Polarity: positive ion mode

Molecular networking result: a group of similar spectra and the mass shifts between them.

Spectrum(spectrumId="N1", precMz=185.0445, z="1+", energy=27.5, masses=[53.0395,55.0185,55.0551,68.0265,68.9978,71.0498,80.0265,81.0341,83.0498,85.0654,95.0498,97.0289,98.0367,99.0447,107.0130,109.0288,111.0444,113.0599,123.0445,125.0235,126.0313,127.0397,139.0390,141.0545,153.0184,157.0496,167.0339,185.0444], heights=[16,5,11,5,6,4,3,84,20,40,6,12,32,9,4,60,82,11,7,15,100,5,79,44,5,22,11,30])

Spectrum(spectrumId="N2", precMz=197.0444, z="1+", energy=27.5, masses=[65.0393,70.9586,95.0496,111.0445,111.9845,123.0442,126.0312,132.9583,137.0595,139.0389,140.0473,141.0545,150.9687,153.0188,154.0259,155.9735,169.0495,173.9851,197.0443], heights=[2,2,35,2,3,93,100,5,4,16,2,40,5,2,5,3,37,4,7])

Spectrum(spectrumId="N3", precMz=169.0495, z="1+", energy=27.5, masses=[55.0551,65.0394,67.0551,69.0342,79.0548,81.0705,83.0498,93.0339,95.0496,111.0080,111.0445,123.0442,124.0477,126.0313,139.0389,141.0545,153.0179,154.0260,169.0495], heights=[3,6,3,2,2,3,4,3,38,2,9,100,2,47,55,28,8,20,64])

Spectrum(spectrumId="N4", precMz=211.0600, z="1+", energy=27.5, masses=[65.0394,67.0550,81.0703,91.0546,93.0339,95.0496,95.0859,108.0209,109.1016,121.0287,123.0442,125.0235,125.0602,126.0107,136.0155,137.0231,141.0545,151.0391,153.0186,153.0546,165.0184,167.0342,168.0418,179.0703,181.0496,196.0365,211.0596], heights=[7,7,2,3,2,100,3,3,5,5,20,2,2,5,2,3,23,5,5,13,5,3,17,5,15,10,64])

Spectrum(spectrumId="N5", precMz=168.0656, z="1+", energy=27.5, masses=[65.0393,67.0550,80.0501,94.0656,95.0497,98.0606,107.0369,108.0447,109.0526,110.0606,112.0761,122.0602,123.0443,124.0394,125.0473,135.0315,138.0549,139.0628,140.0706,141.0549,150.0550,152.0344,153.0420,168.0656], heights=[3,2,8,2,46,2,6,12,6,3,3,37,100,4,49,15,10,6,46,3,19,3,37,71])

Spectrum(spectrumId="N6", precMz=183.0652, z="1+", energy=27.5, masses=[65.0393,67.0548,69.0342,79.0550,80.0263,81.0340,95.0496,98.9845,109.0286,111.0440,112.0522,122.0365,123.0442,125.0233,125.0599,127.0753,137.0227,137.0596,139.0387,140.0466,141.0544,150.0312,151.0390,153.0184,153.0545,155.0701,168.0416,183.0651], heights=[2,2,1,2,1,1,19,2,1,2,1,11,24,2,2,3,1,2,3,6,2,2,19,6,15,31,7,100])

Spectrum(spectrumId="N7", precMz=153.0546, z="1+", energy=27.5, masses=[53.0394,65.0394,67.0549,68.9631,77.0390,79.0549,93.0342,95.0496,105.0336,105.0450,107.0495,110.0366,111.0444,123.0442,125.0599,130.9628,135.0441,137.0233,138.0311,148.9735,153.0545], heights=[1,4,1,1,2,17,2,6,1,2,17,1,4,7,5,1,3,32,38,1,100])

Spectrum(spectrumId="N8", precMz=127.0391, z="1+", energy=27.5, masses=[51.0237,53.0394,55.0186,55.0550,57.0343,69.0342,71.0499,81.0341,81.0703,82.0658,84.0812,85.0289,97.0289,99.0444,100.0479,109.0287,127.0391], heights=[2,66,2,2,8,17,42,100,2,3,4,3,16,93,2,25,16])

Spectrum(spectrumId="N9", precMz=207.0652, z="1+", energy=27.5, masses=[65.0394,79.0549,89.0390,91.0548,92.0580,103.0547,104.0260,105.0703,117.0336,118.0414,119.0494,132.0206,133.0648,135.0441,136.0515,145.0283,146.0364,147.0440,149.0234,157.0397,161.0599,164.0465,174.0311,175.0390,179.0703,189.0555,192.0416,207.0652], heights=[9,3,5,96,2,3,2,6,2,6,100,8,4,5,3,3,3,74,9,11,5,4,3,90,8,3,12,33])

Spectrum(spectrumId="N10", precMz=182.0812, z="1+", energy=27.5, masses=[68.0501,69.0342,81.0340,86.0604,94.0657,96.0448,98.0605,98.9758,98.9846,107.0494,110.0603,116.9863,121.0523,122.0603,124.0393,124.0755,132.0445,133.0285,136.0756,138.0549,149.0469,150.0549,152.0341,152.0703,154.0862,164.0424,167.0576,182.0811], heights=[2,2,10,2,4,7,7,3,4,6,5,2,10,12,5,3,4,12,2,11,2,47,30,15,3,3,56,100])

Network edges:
N2 - N1: 11.9999 (+C)
N2 - N3: 27.9949 (+CO)
N4 - N3: 42.0105 (+C2H2O)
N3 - N5: 0.9839 (+O -HN)
N6 - N3: 14.0157 (+CH2)
N3 - N7: 15.9949 (+O)
N3 - N8: 42.0104 (+C2H2O)
N9 - N6: 24.0000 (+C2)
N6 - N10: 0.9840 (+O -HN)

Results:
N1: C8H8O5, [M+H]+: 4-O-methylgallic acid or an isomer (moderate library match). COc1c(O)cc(C(=O)O)cc1O
N2: Ion formula C9H9O5+; adduct and structure open.
N3: C8H9O4+; most likely C8H8O4 as [M+H]+. No structure assigned.
N4: Ion formula C10H11O5+; adduct and structure open.
N5: C8H10NO3+; most likely C8H9NO3 as [M+H]+. No structure assigned.
N6: Ion formula C9H11O4+; adduct and structure open.
N7: C8H9O3+; most likely C8H8O3 as [M+H]+. No structure assigned.
N8: Ion formula C6H7O3+; adduct and structure open.
N9: Putatively Sinapic acid (C11H12O5, [M+H-H2O]+): COc1cc(C=CC(=O)O)cc(OC)c1O
N10: C9H12NO3+; most likely C9H11NO3 as [M+H]+. No structure assigned.
